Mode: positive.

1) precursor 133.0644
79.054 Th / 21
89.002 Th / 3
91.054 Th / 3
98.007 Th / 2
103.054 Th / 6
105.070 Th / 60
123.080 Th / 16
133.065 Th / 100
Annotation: Ion formula C9H9O+; adduct and structure open. Class: Benzene and substituted derivatives. RT 6.3 min.
Peaks: 79.054: C6H7+ loss of C3H2O; 91.054: C7H7+ loss of C2H2O; 103.054: C8H7+ loss of CH2O; 105.070: C8H9+ loss of CO; 133.065: precursor

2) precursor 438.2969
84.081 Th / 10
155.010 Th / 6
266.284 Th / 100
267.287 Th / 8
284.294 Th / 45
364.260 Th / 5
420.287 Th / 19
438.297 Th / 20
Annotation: Lipid LPE O-16:1 (C21H44NO6P, [M+H]+), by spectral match. RT 6.4 min.
Peaks: 84.081: C5H10N+; 155.010: C3H8O5P+; 266.284: C18H36N+ loss of C3H9O6P; 284.294: C18H38NO+ loss of C3H7O5P; 364.260: C18H39NO4P+ loss of C3H6O2; 420.287: C21H43NO5P+ loss of H2O; 438.297: precursor

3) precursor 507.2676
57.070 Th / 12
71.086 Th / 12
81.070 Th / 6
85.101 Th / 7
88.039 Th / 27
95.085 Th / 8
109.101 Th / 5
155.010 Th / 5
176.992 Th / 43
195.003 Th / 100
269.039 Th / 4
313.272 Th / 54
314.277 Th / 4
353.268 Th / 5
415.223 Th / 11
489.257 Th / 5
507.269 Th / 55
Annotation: Lipid LPG 16:0 (C22H45O9P, [M+Na]+); chains and positions are not fixed. RT 6.4 min.
Peaks: 57.070: C4H9+; 71.086: C5H11+; 81.070: C6H9+; 85.101: C6H13+; 95.085: C7H11+; 109.101: C8H13+; 176.992: C3H7NaO5P+; 195.003: C3H9NaO6P+; 313.272: C19H37O3+ loss of C3H8NaO6P; 353.268: C21H37O4+ loss of CH8NaO5P; 489.257: C22H43NaO8P+ loss of H2O; 507.269: precursor

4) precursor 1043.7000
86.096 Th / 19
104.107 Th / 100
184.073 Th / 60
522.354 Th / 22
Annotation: Ion formula C52H105N2O14P2+; adduct and structure open. RT 6.4 min.
Peaks: 86.096: C5H12N+; 104.107: C5H14NO+; 184.073: C5H15NO4P+

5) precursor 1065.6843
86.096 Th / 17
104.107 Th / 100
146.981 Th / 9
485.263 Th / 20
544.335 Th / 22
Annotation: Ion formula C52H104N2NaO14P2+; adduct and structure open. RT 6.4 min.
Peaks: 86.096: C5H12N+; 104.107: C5H14NO+; 146.981: C2H5NaO4P+

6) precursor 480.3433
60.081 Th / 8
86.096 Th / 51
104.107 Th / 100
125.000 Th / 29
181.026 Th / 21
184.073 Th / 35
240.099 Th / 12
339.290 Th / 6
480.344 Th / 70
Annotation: Ion formula C24H51NO6P+; adduct and structure open. RT 6.4 min.
Peaks: 60.081: C3H10N+; 86.096: C5H12N+; 104.107: C5H14NO+; 125.000: C2H6O4P+; 181.026: C5H10O5P+; 184.073: C5H15NO4P+; 240.099: C8H19NO5P+; 339.290: C21H39O3+ loss of C3H12NO3P; 480.344: precursor

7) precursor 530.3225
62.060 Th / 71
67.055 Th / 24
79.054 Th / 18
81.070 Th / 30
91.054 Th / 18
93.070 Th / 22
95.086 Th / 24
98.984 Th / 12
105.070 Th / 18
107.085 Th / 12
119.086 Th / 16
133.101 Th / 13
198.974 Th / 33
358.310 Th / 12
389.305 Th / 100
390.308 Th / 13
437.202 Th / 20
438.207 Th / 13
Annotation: Fragments are those of a lysophosphatidylethanolamine. Mass fits LPE 22:4, C27H48NO7P, as [M+H]+. Double-bond position and branching are not determined. RT 6.4 min.
Peaks: 62.060: C2H8NO+; 67.055: C5H7+; 79.054: C6H7+; 81.070: C6H9+; 91.054: C7H7+; 93.070: C7H9+; 95.086: C7H11+; 98.984: H4O4P+; 105.070: C8H9+; 107.085: C8H11+; 119.086: C9H11+; 133.101: C10H13+; 358.310: C24H40NO+ loss of C3H9O6P; 389.305: C25H41O3+ loss of C2H8NO4P

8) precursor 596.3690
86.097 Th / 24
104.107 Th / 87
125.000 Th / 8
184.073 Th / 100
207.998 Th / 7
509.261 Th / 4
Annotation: Level 3: LPC 24:6 | C32H54NO7P | [M+H]+. Double-bond position and branching are not determined. RT 6.4 min.
Peaks: 86.097: C5H12N+; 104.107: C5H14NO+; 125.000: C2H6O4P+; 184.073: C5H15NO4P+

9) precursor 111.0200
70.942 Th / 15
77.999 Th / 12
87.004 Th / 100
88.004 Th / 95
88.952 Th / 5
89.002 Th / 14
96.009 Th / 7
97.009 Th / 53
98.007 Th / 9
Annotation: Not annotated. RT 6.4 min.

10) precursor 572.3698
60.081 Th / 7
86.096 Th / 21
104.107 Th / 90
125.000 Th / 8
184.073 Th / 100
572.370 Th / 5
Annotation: [M+H]+ of LPC 22:4, C30H54NO7P (rule-based lipid annotation). RT 6.5 min.
Peaks: 60.081: C3H10N+; 86.096: C5H12N+; 104.107: C5H14NO+; 125.000: C2H6O4P+; 184.073: C5H15NO4P+; 572.370: precursor

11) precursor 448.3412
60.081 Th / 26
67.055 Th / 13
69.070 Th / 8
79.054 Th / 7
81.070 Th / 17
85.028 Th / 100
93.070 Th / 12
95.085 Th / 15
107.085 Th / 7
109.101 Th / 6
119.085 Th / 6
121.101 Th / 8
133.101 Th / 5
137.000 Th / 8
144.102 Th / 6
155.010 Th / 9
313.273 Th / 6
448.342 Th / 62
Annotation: [M+H]+ of CAR 20:4, C27H45NO4; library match, given at the level the spectrum supports. RT 6.5 min.
Peaks: 60.081: C3H10N+; 67.055: C5H7+; 69.070: C5H9+; 79.054: C6H7+; 81.070: C6H9+; 85.028: C4H5O2+; 93.070: C7H9+; 95.085: C7H11+; 107.085: C8H11+; 109.101: C8H13+; 119.085: C9H11+; 121.101: C9H13+; 133.101: C10H13+; 144.102: C7H14NO2+; 448.342: precursor

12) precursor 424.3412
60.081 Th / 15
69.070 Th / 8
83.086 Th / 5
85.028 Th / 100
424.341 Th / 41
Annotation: Ion formula C25H46NO4+; adduct and structure open. RT 6.5 min.
Peaks: 60.081: C3H10N+; 69.070: C5H9+; 83.086: C6H11+; 85.028: C4H5O2+; 424.341: precursor

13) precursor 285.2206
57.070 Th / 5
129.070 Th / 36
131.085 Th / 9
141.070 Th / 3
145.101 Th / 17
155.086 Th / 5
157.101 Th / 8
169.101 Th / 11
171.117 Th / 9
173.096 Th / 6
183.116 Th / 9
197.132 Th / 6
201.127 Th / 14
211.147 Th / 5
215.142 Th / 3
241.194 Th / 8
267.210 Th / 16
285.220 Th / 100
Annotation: Ion formula C20H29O+; adduct and structure open. RT 6.5 min.
Peaks: 57.070: C4H9+; 129.070: C10H9+ loss of C10H20O; 131.085: C10H11+ loss of C10H18O; 141.070: C11H9+ loss of C9H20O; 145.101: C11H13+ loss of C9H16O; 155.086: C12H11+ loss of C8H18O; 157.101: C12H13+ loss of C8H16O; 169.101: C13H13+ loss of C7H16O; 171.117: C13H15+ loss of C7H14O; 173.096: C12H13O+ loss of C8H16; 183.116: C14H15+ loss of C6H14O; 197.132: C15H17+ loss of C5H12O; 201.127: C14H17O+ loss of C6H12; 211.147: C16H19+ loss of C4H10O; 215.142: C15H19O+ loss of C5H10; 241.194: C18H25+ loss of C2H4O; 267.210: C20H27+ loss of H2O; 285.220: precursor

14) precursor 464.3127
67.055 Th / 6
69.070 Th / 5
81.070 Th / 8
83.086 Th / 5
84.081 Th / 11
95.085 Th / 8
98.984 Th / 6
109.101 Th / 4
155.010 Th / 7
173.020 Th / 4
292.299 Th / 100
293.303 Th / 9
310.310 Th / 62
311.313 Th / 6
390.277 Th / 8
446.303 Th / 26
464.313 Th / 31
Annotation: Ion C23H47NO6P+, likely [M+H]+ of C23H46NO6P; structure open. RT 6.5 min.
Peaks: 67.055: C5H7+; 69.070: C5H9+; 81.070: C6H9+; 83.086: C6H11+; 84.081: C5H10N+; 95.085: C7H11+; 98.984: H4O4P+; 109.101: C8H13+; 155.010: C3H8O5P+; 173.020: C3H10O6P+; 292.299: C20H38N+ loss of C3H9O6P; 310.310: C20H40NO+ loss of C3H7O5P; 390.277: C20H41NO4P+ loss of C3H6O2; 446.303: C23H45NO5P+ loss of H2O; 464.313: precursor
Ranked candidates for C23H46NO6P [M+H]+: 0.13 CCCCCC=CCC=CCCCCCCCCNCCOP(=O)(O)OCC(O)CO (in silico); 0.87 something else

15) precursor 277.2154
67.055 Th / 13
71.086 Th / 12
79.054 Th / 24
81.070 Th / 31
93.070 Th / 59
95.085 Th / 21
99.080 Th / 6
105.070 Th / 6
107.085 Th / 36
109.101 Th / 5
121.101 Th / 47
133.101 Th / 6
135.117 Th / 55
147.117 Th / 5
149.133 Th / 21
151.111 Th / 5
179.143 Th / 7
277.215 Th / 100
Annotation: Ion formula C18H29O2+; adduct and structure open. RT 6.5 min.
Peaks: 67.055: C5H7+; 71.086: C5H11+; 79.054: C6H7+ loss of C12H22O2; 81.070: C6H9+ loss of C12H20O2; 93.070: C7H9+ loss of C11H20O2; 95.085: C7H11+ loss of C11H18O2; 99.080: C6H11O+ loss of C12H18O; 105.070: C8H9+ loss of C10H20O2; 107.085: C8H11+ loss of C10H18O2; 109.101: C8H13+ loss of C10H16O2; 121.101: C9H13+ loss of C9H16O2; 133.101: C10H13+ loss of C8H16O2; 135.117: C10H15+ loss of C8H14O2; 147.117: C11H15+ loss of C7H14O2; 149.133: C11H17+ loss of C7H12O2; 151.111: C10H15O+ loss of C8H14O; 179.143: C12H19O+ loss of C6H10O; 277.215: precursor

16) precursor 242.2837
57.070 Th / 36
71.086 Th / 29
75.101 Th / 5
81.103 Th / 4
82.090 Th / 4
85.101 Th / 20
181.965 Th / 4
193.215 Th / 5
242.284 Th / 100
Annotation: Ion formula C16H36N+; adduct and structure open. RT 6.5 min.
Peaks: 57.070: C4H9+ loss of C12H27N; 71.086: C5H11+ loss of C11H25N; 85.101: C6H13+ loss of C10H23N; 242.284: precursor

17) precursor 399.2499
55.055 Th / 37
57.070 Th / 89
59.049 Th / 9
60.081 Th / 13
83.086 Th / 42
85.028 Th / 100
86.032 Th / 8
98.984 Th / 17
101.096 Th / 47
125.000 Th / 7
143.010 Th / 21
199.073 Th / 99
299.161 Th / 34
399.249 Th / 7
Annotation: C18H39O7P, seen as [M+H]+; assigned to Tri(butoxyethyl)phosphate, CCCCOCCOP(=O)(OCCOCCCC)OCCOCCCC. RT 6.5 min.
Peaks: 55.055: C4H7+; 57.070: C4H9+ (piece *CCCC); 59.049: C3H7O+; 83.086: C6H11+; 85.028: C4H5O2+; 98.984: H4O4P+; 101.096: C6H13O+ (piece *CCOCCCC); 125.000: C2H6O4P+; 143.010: C2H8O5P+; 199.073: C6H16O5P+; 299.161: C12H28O6P+ (piece *OP(=O)(OCCOCCCC)OCCOCCCC); 399.249: precursor
Ranked candidates for C18H39O7P [M+H]+: 0.94 Tri(butoxyethyl)phosphate, CCCCOCCOP(=O)(OCCOCCCC)OCCOCCCC; 0.06 something else

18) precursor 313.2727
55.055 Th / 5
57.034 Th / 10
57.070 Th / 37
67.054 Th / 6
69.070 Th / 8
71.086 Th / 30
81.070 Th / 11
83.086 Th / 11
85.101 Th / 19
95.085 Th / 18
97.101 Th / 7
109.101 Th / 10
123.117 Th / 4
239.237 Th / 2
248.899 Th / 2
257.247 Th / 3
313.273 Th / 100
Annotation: Ion formula C19H37O3+; adduct and structure open. Class: Glycerolipids. RT 6.6 min.
Peaks: 55.055: C4H7+; 57.034: C3H5O+; 57.070: C4H9+; 67.054: C5H7+; 69.070: C5H9+; 71.086: C5H11+; 81.070: C6H9+; 83.086: C6H11+; 85.101: C6H13+; 95.085: C7H11+; 97.101: C7H13+; 109.101: C8H13+; 123.117: C9H15+ loss of C10H22O3; 239.237: C16H31O+ loss of C3H6O2; 257.247: C16H33O2+ loss of C3H4O; 313.273: precursor

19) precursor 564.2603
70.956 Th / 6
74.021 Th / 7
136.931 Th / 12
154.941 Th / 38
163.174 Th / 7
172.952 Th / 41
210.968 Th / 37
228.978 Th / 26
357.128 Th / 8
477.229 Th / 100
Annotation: No confident match or formula. RT 6.6 min.

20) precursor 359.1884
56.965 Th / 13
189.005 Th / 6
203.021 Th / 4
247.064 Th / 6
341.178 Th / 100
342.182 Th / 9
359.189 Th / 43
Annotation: Not annotated. RT 6.6 min.

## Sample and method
Organism: Mus musculus
Acquired on: Q Exactive
Preparation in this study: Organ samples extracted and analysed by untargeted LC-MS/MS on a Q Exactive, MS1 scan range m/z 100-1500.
Run details: sex: female; material: lung
Dataset: ABX 3D Mouse Plates 22-28
Keywords: 3DMouse
